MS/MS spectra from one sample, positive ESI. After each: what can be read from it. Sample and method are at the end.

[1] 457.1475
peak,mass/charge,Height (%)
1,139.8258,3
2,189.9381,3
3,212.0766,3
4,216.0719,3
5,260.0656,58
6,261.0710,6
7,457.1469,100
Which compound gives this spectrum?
No confident match or formula. RT 250 s.

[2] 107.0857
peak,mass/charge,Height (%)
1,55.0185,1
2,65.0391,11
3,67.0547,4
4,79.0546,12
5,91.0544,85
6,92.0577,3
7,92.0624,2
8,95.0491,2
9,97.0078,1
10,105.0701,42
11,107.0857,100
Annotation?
Ion formula C8H11+; adduct and structure open. RT 250 s.
Peaks: 107.0857 C8H11+ precursor; 91.0544 C7H7+; 79.0546 C6H7+; 67.0547 C5H7+; 65.0391 C5H5+

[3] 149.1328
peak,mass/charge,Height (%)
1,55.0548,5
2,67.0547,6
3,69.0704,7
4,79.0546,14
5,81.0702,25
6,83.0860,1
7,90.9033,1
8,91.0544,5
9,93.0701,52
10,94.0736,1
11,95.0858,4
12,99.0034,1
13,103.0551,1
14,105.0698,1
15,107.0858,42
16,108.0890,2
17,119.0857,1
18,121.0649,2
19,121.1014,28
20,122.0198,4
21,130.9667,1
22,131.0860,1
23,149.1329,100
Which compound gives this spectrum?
Ion formula C11H17+; adduct and structure open. RT 255 s.
Peaks: 149.1329 C11H17+ precursor; 121.1014 C9H13+; 107.0858 C8H11+; 95.0858 C7H11+; 93.0701 C7H9+; 91.0544 C7H7+; 81.0702 C6H9+; 79.0546 C6H7+; 69.0704 C5H9+; 67.0547 C5H7+; 55.0548 C4H7+

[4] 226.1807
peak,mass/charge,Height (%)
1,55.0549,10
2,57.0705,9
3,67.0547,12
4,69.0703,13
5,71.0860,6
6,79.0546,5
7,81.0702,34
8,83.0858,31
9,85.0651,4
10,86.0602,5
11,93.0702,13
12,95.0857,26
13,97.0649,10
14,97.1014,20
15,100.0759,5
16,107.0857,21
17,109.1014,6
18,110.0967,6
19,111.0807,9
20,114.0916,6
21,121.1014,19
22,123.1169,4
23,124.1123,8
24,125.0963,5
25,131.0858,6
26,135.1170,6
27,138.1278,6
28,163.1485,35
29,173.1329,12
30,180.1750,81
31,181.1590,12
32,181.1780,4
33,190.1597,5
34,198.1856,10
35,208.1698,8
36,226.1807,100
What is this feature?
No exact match. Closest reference: FA 13:1;O2 ([M+H-H2O]+ 227.1642), shifted by -0.9840 (+HN -O). That gives C13H24NO2+. Probably O replaced by NH (such as acid to amide); the site is not known. The link is tentative. RT 260 s.
Peaks: 226.1807 C13H24NO2+ precursor; 181.1590 C12H21O+; 180.1750 C12H22N+; 163.1485 C12H19+; 138.1278 C9H16N+; 135.1170 C10H15+; 125.0963 C8H13O+; 124.1123 C8H14N+; 123.1169 C9H15+; 121.1014 C9H13+; 114.0916 C6H12NO+; 111.0807 C7H11O+; 110.0967 C7H12N+; 109.1014 C8H13+; 107.0857 C8H11+; 100.0759 C5H10NO+; 97.1014 C7H13+; 97.0649 C6H9O+; 95.0857 C7H11+; 93.0702 C7H9+; 85.0651 C5H9O+; 83.0858 C6H11+; 81.0702 C6H9+; 79.0546 C6H7+; 71.0860 C5H11+; 69.0703 C5H9+; 67.0547 C5H7+; 57.0705 C4H9+; 55.0549 C4H7+

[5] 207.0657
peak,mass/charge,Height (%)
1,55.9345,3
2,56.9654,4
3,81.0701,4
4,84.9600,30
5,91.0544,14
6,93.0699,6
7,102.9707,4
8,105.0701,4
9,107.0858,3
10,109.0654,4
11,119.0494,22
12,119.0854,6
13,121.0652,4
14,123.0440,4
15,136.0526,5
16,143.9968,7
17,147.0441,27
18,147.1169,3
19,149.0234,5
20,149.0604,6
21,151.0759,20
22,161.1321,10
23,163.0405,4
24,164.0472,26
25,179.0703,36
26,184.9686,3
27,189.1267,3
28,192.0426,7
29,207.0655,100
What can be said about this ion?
Likely formula C11H10O4 ([M+H]+, ion C11H11O4+). RT 253 s.
Peaks: 207.0655 C11H11O4+ precursor; 192.0426 C10H8O4+•; 179.0703 C10H11O3+; 164.0472 C9H8O3+•; 151.0759 C9H11O2+; 149.0604 C9H9O2+; 149.0234 C8H5O3+; 147.0441 C9H7O2+; 136.0526 C8H8O2+•; 123.0440 C7H7O2+; 121.0652 C8H9O+; 119.0854 C9H11+; 119.0494 C8H7O+; 109.0654 C7H9O+; 107.0858 C8H11+; 105.0701 C8H9+; 93.0699 C7H9+; 91.0544 C7H7+

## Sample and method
Source: Homo sapiens
MS platform: Q Exactive
Study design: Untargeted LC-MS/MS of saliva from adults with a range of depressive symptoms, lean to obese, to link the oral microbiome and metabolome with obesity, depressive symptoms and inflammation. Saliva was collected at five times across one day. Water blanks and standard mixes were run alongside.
Time: 16:00 h
Extract: 80% methanol
Material: saliva
Title: SEED - Saliva Dataset
Repository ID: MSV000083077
